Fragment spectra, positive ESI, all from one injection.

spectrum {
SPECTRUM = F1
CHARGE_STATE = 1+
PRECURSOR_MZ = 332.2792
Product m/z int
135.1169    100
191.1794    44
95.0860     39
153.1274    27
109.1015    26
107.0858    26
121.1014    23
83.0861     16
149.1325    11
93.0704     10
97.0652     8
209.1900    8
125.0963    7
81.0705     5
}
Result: Ion C18H38NO4+, likely [M+NH4]+ of C18H34O4; structure open. Estimated probability 0.89. Eluted at 9.6 min.
Structure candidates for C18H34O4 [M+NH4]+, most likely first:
- CC(C)CC(C)(C#CC(C)(CC(C)C)OCCO)OCCO: 0.29
- not listed: 0.71
Peaks:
- 81.0705 C6H9+
- 83.0861 C6H11+
- 93.0704 C7H9+
- 95.0860 C7H11+
- 97.0652 C6H9O+
- 107.0858 C8H11+
- 109.1015 C8H13+
- 121.1014 C9H13+
- 125.0963 C8H13O+
- 135.1169 C10H15+ loss of C8H23NO4
- 149.1325 C11H17+ loss of C7H21NO4
- 153.1274 C10H17O+ loss of C8H21NO3

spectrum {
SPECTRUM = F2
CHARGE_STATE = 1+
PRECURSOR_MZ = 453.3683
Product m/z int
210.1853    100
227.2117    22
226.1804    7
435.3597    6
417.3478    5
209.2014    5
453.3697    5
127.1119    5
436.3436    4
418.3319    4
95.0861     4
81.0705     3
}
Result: Tentative composition C26H49N2O4+. Estimated probability 0.87. Eluted at 10.0 min.
Peaks:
- 127.1119 C8H15O+
- 209.2014 C13H25N2+
- 210.1853 C13H24NO+
- 226.1804 C13H24NO2+
- 227.2117 C13H27N2O+
- 417.3478 C26H45N2O2+ loss of 2 H2O
- 435.3597 C26H47N2O3+ loss of H2O
- 453.3697 precursor

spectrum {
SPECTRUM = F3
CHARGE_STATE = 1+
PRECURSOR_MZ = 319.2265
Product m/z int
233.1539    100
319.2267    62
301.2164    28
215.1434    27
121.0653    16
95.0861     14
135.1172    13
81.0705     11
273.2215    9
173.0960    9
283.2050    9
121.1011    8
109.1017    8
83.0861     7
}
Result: Ion formula C20H31O3+; adduct and structure open. Estimated probability 1.00. Eluted at 9.8 min.
Peaks:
- 81.0705 C6H9+
- 83.0861 C6H11+
- 95.0861 C7H11+
- 109.1017 C8H13+
- 121.0653 C8H9O+ loss of C12H22O2
- 121.1011 C9H13+ loss of C11H18O3
- 135.1172 C10H15+ loss of C10H16O3
- 173.0960 C12H13O+ loss of C8H18O2
- 215.1434 C15H19O+ loss of C5H12O2
- 233.1539 C15H21O2+ loss of C5H10O
- 273.2215 C19H29O+ loss of CH2O2
- 301.2164 C20H29O2+ loss of H2O
- 319.2267 precursor

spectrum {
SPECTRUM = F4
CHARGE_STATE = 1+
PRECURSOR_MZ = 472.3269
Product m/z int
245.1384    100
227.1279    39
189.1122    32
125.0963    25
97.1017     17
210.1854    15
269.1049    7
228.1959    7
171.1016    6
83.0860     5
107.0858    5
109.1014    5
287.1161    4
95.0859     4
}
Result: Tentative composition C25H46NO7+. Estimated probability 0.53. Eluted at 9.8 min.
Peaks:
- 83.0860 C6H11+
- 95.0859 C7H11+
- 97.1017 C7H13+
- 107.0858 C8H11+
- 109.1014 C8H13+
- 125.0963 C8H13O+
- 171.1016 C9H15O3+
- 189.1122 C9H17O4+
- 210.1854 C13H24NO+
- 227.1279 C12H19O4+
- 228.1959 C13H26NO2+
- 245.1384 C12H21O5+

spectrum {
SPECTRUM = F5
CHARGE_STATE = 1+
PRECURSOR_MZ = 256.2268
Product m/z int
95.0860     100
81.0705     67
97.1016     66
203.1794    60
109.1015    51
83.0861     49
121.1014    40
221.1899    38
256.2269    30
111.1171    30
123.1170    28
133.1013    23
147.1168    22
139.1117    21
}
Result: Ion formula C15H30NO2+; adduct and structure open. Estimated probability 0.99. Eluted at 10.1 min.
Peaks:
- 81.0705 C6H9+ loss of C9H21NO2
- 83.0861 C6H11+ loss of C9H19NO2
- 95.0860 C7H11+ loss of C8H19NO2
- 97.1016 C7H13+ loss of C8H17NO2
- 109.1015 C8H13+ loss of C7H17NO2
- 111.1171 C8H15+ loss of C7H15NO2
- 121.1014 C9H13+ loss of C6H17NO2
- 123.1170 C9H15+ loss of C6H15NO2
- 133.1013 C10H13+ loss of C5H17NO2
- 139.1117 C9H15O+ loss of C6H15NO
- 203.1794 C15H23+ loss of 2 H2O + NH3
- 221.1899 C15H25O+ loss of H2O + NH3
- 256.2269 precursor

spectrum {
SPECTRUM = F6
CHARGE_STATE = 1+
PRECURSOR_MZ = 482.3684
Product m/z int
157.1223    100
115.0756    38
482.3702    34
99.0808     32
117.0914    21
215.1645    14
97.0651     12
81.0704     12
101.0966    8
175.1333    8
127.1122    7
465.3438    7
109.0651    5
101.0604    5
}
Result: Ion C24H52NO8+, likely [M+NH4]+ of C24H48O8; structure open. Estimated probability 0.97. Eluted at 9.7 min.
Structure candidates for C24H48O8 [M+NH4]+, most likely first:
- C=CCOCC(C)OCC(C)OCC(C)OCC(C)OCC(C)OCC(C)OCC(C)O (in silico): 0.16
- 1,5,9,13,17,21,25,29-octaoxacyclodotriacontane, C1COCCCOCCCOCCCOCCCOCCCOCCCOCCCOC1: 0.05
- CCC(C)(C)C(=O)OCCCOCCCOCCCOCCCOCCCOCCCO: 0.05
- not listed: 0.74
Peaks:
- 81.0704 C6H9+
- 97.0651 C6H9O+
- 99.0808 C6H11O+
- 101.0604 C5H9O2+
- 101.0966 C6H13O+
- 109.0651 C7H9O+
- 115.0756 C6H11O2+
- 117.0914 C6H13O2+
- 127.1122 C8H15O+
- 157.1223 C9H17O2+
- 175.1333 C9H19O3+
- 215.1645 C12H23O3+
- 465.3438 C24H49O8+ loss of NH3
- 482.3702 precursor

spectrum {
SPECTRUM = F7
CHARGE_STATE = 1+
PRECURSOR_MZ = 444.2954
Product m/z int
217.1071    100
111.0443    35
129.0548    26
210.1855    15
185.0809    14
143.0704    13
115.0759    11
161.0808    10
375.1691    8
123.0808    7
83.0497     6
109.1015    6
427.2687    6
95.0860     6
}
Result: Ion formula C23H42NO7+; adduct and structure open. Estimated probability 0.97. Eluted at 9.9 min.
Peaks:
- 83.0497 C5H7O+
- 95.0860 C7H11+
- 109.1015 C8H13+
- 111.0443 C6H7O2+
- 115.0759 C6H11O2+
- 123.0808 C8H11O+
- 129.0548 C6H9O3+
- 143.0704 C7H11O3+
- 161.0808 C7H13O4+
- 185.0809 C9H13O4+
- 210.1855 C13H24NO+
- 217.1071 C10H17O5+
- 427.2687 C23H39O7+ loss of NH3

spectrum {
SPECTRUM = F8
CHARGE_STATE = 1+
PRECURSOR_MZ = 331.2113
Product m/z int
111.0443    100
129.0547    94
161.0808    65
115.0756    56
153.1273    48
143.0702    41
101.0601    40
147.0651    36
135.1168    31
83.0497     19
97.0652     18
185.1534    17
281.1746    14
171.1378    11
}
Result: Ion formula C17H31O6+; adduct and structure open. Likely class: Fatty Acyls. Estimated probability 1.00. Eluted at 9.7 min.
Peaks:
- 83.0497 C5H7O+
- 97.0652 C6H9O+
- 101.0601 C5H9O2+
- 111.0443 C6H7O2+
- 115.0756 C6H11O2+
- 129.0547 C6H9O3+
- 135.1168 C10H15+ loss of C7H16O6
- 143.0702 C7H11O3+ loss of C10H20O3
- 147.0651 C6H11O4+ loss of C11H20O2
- 153.1273 C10H17O+ loss of C7H14O5
- 161.0808 C7H13O4+ loss of C10H18O2
- 171.1378 C10H19O2+ loss of C7H12O4
- 185.1534 C11H21O2+ loss of C6H10O4
- 281.1746 C16H25O4+ loss of CH6O2

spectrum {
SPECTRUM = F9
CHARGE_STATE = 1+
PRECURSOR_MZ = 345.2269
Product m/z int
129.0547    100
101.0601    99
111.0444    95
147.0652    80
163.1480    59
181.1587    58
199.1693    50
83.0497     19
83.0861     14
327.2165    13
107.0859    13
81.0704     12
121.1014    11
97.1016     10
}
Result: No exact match. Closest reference: 3-hydroxylauroyl glutamic acid, CCCCCCCCCC(O)CC(=O)NC(CCC(=O)O)C(=O)O ([M+H]+ 346.2224), shifted by -0.9952 (+CH -N). Likely C18H32O6, observed as [M+H]+. The link is tentative. Eluted at 9.6 min.
Peaks:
- 81.0704 C6H9+
- 83.0497 C5H7O+
- 83.0861 C6H11+
- 97.1016 C7H13+
- 101.0601 C5H9O2+
- 107.0859 C8H11+
- 121.1014 C9H13+
- 129.0547 C6H9O3+
- 147.0652 C6H11O4+ loss of C12H22O2
- 163.1480 C12H19+ loss of C6H14O6
- 181.1587 C12H21O+ loss of C6H12O5
- 327.2165 C18H31O5+ loss of H2O

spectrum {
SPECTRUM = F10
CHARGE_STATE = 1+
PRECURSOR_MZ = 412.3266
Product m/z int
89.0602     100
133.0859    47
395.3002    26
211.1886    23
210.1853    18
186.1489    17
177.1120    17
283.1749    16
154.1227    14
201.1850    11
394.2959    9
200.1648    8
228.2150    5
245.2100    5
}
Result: Ion C20H46NO7+, likely [M+NH4]+ of C20H42O7; structure open. Likely class: Organooxygen compounds. Estimated probability 0.95. Eluted at 9.6 min.
Structure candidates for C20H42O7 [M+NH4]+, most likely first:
- CCCCCCCCOCCOCCOCCOCCOCCOCCO: 0.38
- CCCCC(CC)COCCOCCOCCOCCOCCOCCO: 0.04
- not listed: 0.58
Peaks:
- 89.0602 C4H9O2+
- 133.0859 C6H13O3+
- 154.1227 C9H16NO+
- 177.1120 C8H17O4+
- 186.1489 C10H20NO2+
- 200.1648 C11H22NO2+
- 201.1850 C12H25O2+
- 210.1853 C13H24NO+
- 283.1749 C12H27O7+ loss of C8H19N
- 395.3002 C20H43O7+ loss of NH3

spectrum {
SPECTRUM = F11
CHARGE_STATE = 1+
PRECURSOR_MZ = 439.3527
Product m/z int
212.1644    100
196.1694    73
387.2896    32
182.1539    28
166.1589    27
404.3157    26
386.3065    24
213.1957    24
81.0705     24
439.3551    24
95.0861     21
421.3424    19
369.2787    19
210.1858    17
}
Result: Ion C25H47N2O4+, likely [M+H]+ of C25H46N2O4; structure open. Estimated probability 0.78. Eluted at 9.7 min.
Peaks:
- 81.0705 C6H9+
- 95.0861 C7H11+
- 166.1589 C11H20N+
- 182.1539 C11H20NO+
- 196.1694 C12H22NO+
- 210.1858 C13H24NO+
- 212.1644 C12H22NO2+
- 213.1957 C12H25N2O+
- 386.3065 C25H40NO2+ loss of 2 H2O + NH3
- 404.3157 C25H42NO3+ loss of H2O + NH3
- 421.3424 C25H45N2O3+ loss of H2O
- 439.3551 precursor

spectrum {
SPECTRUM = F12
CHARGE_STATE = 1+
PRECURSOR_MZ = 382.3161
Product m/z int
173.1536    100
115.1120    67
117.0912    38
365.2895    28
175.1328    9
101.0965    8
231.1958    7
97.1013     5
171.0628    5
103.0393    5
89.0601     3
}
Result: Ion C19H44NO6+, likely [M+NH4]+ of C19H40O6; structure open. Likely class: Organooxygen compounds. Estimated probability 0.97. Eluted at 9.6 min.
Peaks:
- 97.1013 C7H13+
- 101.0965 C6H13O+
- 103.0393 C4H7O3+
- 115.1120 C7H15O+
- 117.0912 C6H13O2+
- 173.1536 C10H21O2+
- 175.1328 C9H19O3+
- 365.2895 C19H41O6+ loss of NH3

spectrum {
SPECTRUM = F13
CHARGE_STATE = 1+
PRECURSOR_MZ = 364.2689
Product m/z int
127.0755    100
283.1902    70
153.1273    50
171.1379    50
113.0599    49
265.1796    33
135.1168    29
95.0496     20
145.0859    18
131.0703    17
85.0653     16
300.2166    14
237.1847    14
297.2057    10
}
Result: Ion C18H38NO6+, likely [M+NH4]+ of C18H34O6; structure open. Estimated probability 0.98. Eluted at 9.8 min.
Peaks:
- 85.0653 C5H9O+
- 95.0496 C6H7O+
- 113.0599 C6H9O2+
- 127.0755 C7H11O2+
- 131.0703 C6H11O3+
- 135.1168 C10H15+
- 145.0859 C7H13O3+
- 153.1273 C10H17O+
- 171.1379 C10H19O2+ loss of C8H19NO4
- 237.1847 C15H25O2+ loss of C3H13NO4
- 265.1796 C16H25O3+ loss of C2H13NO3
- 283.1902 C16H27O4+ loss of C2H11NO2
- 297.2057 C17H29O4+ loss of CH9NO2
- 300.2166 C16H30NO4+ loss of C2H8O2

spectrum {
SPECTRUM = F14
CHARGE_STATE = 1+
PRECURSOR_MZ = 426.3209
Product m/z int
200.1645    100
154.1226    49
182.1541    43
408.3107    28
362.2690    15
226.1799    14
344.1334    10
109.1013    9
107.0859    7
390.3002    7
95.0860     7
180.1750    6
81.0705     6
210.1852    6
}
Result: Ion C24H44NO5+, likely [M+H]+ of C24H43NO5; structure open. Estimated probability 0.85. Eluted at 9.8 min.
Peaks:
- 81.0705 C6H9+
- 95.0860 C7H11+
- 107.0859 C8H11+
- 109.1013 C8H13+
- 154.1226 C9H16NO+
- 180.1750 C12H22N+
- 182.1541 C11H20NO+
- 200.1645 C11H22NO2+
- 210.1852 C13H24NO+
- 226.1799 C13H24NO2+
- 362.2690 C22H36NO3+ loss of C2H8O2
- 390.3002 C24H40NO3+ loss of 2 H2O
- 408.3107 C24H42NO4+ loss of H2O

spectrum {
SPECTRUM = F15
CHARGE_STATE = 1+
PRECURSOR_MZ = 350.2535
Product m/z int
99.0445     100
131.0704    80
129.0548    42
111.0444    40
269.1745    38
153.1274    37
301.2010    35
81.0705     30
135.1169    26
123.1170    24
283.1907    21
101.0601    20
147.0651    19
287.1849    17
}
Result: Ion C17H36NO6+, likely [M+NH4]+ of C17H32O6; structure open. Estimated probability 0.94. Eluted at 9.6 min.
Peaks:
- 81.0705 C6H9+
- 99.0445 C5H7O2+
- 101.0601 C5H9O2+
- 111.0444 C6H7O2+
- 123.1170 C9H15+
- 129.0548 C6H9O3+
- 131.0704 C6H11O3+
- 135.1169 C10H15+
- 147.0651 C6H11O4+
- 153.1274 C10H17O+ loss of C7H19NO5
- 269.1745 C15H25O4+ loss of C2H11NO2
- 283.1907 C16H27O4+ loss of CH9NO2
- 287.1849 C15H27O5+ loss of C2H9NO
- 301.2010 C16H29O5+ loss of CH7NO

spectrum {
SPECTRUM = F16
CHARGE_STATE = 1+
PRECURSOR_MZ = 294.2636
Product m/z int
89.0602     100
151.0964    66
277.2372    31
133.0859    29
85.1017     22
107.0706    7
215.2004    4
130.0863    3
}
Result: Ion C15H36NO4+, likely [M+NH4]+ of C15H32O4; structure open. Estimated probability 0.99. Eluted at 10.0 min.
Structure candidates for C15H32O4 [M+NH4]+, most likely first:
- 2-[2-(2-nonoxyethoxy)ethoxy]ethanol, CCCCCCCCCOCCOCCOCCO: 0.45
- 2-[2-[2-(7-methyloctoxy)ethoxy]ethoxy]ethanol, CC(C)CCCCCCOCCOCCOCCO: 0.04
- not listed: 0.51
Peaks:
- 85.1017 C6H13+
- 107.0706 C4H11O3+ loss of C11H25NO
- 151.0964 C6H15O4+ loss of C9H21N
- 277.2372 C15H33O4+ loss of NH3

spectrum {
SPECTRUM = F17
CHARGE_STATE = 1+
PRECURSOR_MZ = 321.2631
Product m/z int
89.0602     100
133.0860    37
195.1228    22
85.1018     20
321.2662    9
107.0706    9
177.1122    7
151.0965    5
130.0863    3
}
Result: Ion formula C17H37O5+; adduct and structure open. Estimated probability 1.00. Eluted at 10.0 min.
Peaks:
- 85.1018 C6H13+
- 107.0706 C4H11O3+
- 151.0965 C6H15O4+ loss of C11H22O
- 195.1228 C8H19O5+ loss of C9H18
- 321.2662 precursor

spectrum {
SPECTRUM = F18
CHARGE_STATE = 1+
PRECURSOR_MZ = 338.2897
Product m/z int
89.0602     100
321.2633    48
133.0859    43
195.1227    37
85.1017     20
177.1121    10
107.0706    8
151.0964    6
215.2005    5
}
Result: Ion C17H40NO5+, likely [M+NH4]+ of C17H36O5; structure open. Likely class: Organooxygen compounds. Estimated probability 1.00. Eluted at 10.0 min.
Structure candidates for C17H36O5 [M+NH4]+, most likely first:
- 2-[2-[2-(2-nonoxyethoxy)ethoxy]ethoxy]ethanol, CCCCCCCCCOCCOCCOCCOCCO: 0.34
- 2-[2-[2-[2-(7-methyloctoxy)ethoxy]ethoxy]ethoxy]ethanol, CC(C)CCCCCCOCCOCCOCCOCCO: 0.06
- not listed: 0.60
Peaks:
- 85.1017 C6H13+
- 107.0706 C4H11O3+
- 151.0964 C6H15O4+ loss of C11H25NO
- 195.1227 C8H19O5+ loss of C9H21N
- 321.2633 C17H37O5+ loss of NH3

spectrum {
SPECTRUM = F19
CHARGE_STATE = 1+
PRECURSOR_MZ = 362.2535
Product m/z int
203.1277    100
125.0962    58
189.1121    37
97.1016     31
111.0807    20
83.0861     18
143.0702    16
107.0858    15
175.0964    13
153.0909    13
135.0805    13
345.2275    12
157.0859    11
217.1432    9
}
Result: Ion formula C18H36NO6+; adduct and structure open. Likely class: Fatty Acyls. Estimated probability 1.00. Eluted at 9.9 min.
Peaks:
- 83.0861 C6H11+
- 97.1016 C7H13+
- 107.0858 C8H11+
- 111.0807 C7H11O+
- 125.0962 C8H13O+
- 135.0805 C9H11O+
- 143.0702 C7H11O3+
- 153.0909 C9H13O2+
- 157.0859 C8H13O3+
- 175.0964 C8H15O4+ loss of C10H21NO2
- 189.1121 C9H17O4+ loss of C9H19NO2
- 203.1277 C10H19O4+ loss of C8H17NO2
- 217.1432 C11H21O4+ loss of C7H15NO2
- 345.2275 C18H33O6+ loss of NH3

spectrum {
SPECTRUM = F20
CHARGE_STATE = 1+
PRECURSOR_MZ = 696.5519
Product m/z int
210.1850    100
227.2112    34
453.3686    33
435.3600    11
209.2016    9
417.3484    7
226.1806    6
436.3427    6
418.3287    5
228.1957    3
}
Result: No annotation. Eluted at 10.1 min.

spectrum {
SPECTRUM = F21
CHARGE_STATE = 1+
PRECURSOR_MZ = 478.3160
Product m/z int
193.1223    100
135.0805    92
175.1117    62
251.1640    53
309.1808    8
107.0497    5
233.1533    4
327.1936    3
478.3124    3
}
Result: Ion formula C27H44NO6+; adduct and structure open. Likely class: Benzene and substituted derivatives. Estimated probability 1.00. Eluted at 10.0 min.
Peaks:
- 107.0497 C7H7O+
- 135.0805 C9H11O+
- 175.1117 C12H15O+
- 193.1223 C12H17O2+
- 251.1640 C15H23O3+
- 478.3124 precursor

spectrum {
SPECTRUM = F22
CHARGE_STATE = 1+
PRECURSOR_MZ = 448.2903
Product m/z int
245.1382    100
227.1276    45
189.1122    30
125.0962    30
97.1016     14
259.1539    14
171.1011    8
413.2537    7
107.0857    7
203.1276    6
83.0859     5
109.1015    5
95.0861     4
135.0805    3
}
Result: Ion C22H42NO8+, likely [M+NH4]+ of C22H38O8; structure open. Estimated probability 0.96. Eluted at 10.0 min.
Peaks:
- 83.0859 C6H11+
- 97.1016 C7H13+
- 107.0857 C8H11+
- 109.1015 C8H13+
- 125.0962 C8H13O+
- 171.1011 C9H15O3+
- 189.1122 C9H17O4+
- 203.1276 C10H19O4+
- 227.1276 C12H19O4+
- 245.1382 C12H21O5+
- 259.1539 C13H23O5+ loss of C9H19NO3
- 413.2537 C22H37O7+ loss of H2O + NH3

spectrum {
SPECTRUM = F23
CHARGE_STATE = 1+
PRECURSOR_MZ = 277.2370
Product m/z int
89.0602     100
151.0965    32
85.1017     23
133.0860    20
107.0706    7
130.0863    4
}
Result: Ion formula C15H33O4+; adduct and structure open. Likely class: Organooxygen compounds. Estimated probability 1.00. Eluted at 10.0 min.
Peaks:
- 85.1017 C6H13+ loss of C9H20O4
- 107.0706 C4H11O3+ loss of C11H22O
- 151.0965 C6H15O4+ loss of C9H18

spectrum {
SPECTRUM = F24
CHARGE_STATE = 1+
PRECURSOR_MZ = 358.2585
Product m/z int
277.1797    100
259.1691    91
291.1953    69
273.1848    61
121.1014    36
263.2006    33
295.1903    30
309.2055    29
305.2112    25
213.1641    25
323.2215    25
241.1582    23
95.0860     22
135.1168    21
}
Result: Ion formula C19H36NO5+; adduct and structure open. Estimated probability 1.00. Eluted at 9.9 min.
Peaks:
- 95.0860 C7H11+
- 121.1014 C9H13+
- 135.1168 C10H15+
- 213.1641 C16H21+ loss of C3H15NO5
- 241.1582 C17H21O+ loss of C2H15NO4
- 259.1691 C17H23O2+ loss of C2H13NO3
- 263.2006 C17H27O2+ loss of C2H9NO3
- 273.1848 C18H25O2+ loss of CH11NO3
- 277.1797 C17H25O3+ loss of C2H11NO2
- 291.1953 C18H27O3+ loss of CH9NO2
- 295.1903 C17H27O4+ loss of C2H9NO
- 305.2112 C19H29O3+ loss of 2 H2O + NH3
- 323.2215 C19H31O4+ loss of H2O + NH3

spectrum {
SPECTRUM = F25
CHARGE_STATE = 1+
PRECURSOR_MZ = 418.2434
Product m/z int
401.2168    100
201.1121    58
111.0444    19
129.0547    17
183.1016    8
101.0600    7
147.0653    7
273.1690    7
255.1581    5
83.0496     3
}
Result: Ion formula C20H36NO8+; adduct and structure open. Estimated probability 1.00. Eluted at 9.7 min.
Peaks:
- 101.0600 C5H9O2+
- 111.0444 C6H7O2+
- 129.0547 C6H9O3+
- 147.0653 C6H11O4+
- 183.1016 C10H15O3+
- 201.1121 C10H17O4+
- 401.2168 C20H33O8+ loss of NH3

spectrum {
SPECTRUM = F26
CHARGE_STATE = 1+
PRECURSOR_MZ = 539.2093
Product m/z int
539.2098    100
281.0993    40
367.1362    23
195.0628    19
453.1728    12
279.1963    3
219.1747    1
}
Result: Ion formula C24H36NaO12+; adduct and structure open. Estimated probability 1.00. Eluted at 9.8 min.
Peaks:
- 195.0628 C8H12NaO4+
- 279.1963 C17H27O3+
- 281.0993 C12H18NaO6+
- 367.1362 C16H24NaO8+ loss of C8H12O4
- 453.1728 C20H30NaO10+ loss of C4H6O2
- 539.2098 precursor

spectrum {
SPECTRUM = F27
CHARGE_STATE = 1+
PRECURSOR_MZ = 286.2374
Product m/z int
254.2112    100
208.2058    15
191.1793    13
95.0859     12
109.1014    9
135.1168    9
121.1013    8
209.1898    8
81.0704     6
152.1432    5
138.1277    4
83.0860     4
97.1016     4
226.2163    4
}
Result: Ion C16H32NO3+, likely [M+H]+ of C16H31NO3; structure open. Estimated probability 0.99. Eluted at 10.0 min.
Peaks:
- 81.0704 C6H9+
- 83.0860 C6H11+
- 95.0859 C7H11+ loss of C9H21NO3
- 109.1014 C8H13+ loss of C8H19NO3
- 121.1013 C9H13+ loss of C7H19NO3
- 135.1168 C10H15+ loss of C6H17NO3
- 138.1277 C9H16N+ loss of C7H16O3
- 152.1432 C10H18N+ loss of C6H14O3
- 191.1793 C14H23+ loss of C2H9NO3
- 208.2058 C14H26N+ loss of C2H6O3
- 209.1898 C14H25O+ loss of C2H7NO2
- 254.2112 C15H28NO2+ loss of CH4O

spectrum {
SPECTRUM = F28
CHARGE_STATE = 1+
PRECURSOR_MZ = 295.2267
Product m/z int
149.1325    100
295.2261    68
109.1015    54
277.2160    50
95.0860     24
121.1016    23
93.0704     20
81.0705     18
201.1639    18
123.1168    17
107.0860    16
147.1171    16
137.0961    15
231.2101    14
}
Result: Ion formula C18H31O3+; adduct and structure open. Estimated probability 1.00. Eluted at 10.1 min.
Peaks:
- 81.0705 C6H9+
- 93.0704 C7H9+
- 95.0860 C7H11+
- 107.0860 C8H11+ loss of C10H20O3
- 109.1015 C8H13+ loss of C10H18O3
- 121.1016 C9H13+ loss of C9H18O3
- 123.1168 C9H15+ loss of C9H16O3
- 137.0961 C9H13O+ loss of C9H18O2
- 147.1171 C11H15+ loss of C7H16O3
- 149.1325 C11H17+ loss of C7H14O3
- 201.1639 C15H21+ loss of C3H10O3
- 277.2160 C18H29O2+ loss of H2O
- 295.2261 precursor

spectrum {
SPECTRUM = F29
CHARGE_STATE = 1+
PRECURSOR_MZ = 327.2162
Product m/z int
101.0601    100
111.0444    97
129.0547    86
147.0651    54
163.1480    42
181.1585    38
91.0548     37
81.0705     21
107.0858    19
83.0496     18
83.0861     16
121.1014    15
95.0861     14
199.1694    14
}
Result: Tentative composition C18H31O5+. Estimated probability 0.85. Eluted at 9.6 min.
Peaks:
- 81.0705 C6H9+
- 83.0496 C5H7O+
- 83.0861 C6H11+
- 91.0548 C7H7+
- 95.0861 C7H11+
- 101.0601 C5H9O2+
- 107.0858 C8H11+
- 111.0444 C6H7O2+
- 121.1014 C9H13+
- 129.0547 C6H9O3+ loss of C12H22O2
- 147.0651 C6H11O4+ loss of C12H20O
- 163.1480 C12H19+ loss of C6H12O5
- 181.1585 C12H21O+ loss of C6H10O4
- 199.1694 C12H23O2+ loss of C6H8O3

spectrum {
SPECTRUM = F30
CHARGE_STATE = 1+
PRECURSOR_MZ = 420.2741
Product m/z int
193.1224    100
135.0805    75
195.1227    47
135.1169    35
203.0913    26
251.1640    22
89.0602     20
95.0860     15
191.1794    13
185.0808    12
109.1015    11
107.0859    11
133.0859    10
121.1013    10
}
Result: Ion formula C24H38NO5+; adduct and structure open. Likely class: Benzene and substituted derivatives. Estimated probability 1.00. Eluted at 9.7 min.
Peaks:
- 95.0860 C7H11+
- 107.0859 C8H11+
- 109.1015 C8H13+
- 121.1013 C9H13+
- 135.0805 C9H11O+
- 135.1169 C10H15+
- 185.0808 C9H13O4+
- 191.1794 C14H23+
- 193.1224 C12H17O2+
- 195.1227 C8H19O5+
- 203.0913 C9H15O5+
- 251.1640 C15H23O3+ loss of C9H15NO2

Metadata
Acquired on: Q Exactive
Run type: blank
Method: acidic mobile phase
Data set: 2D-DOM I
MassIVE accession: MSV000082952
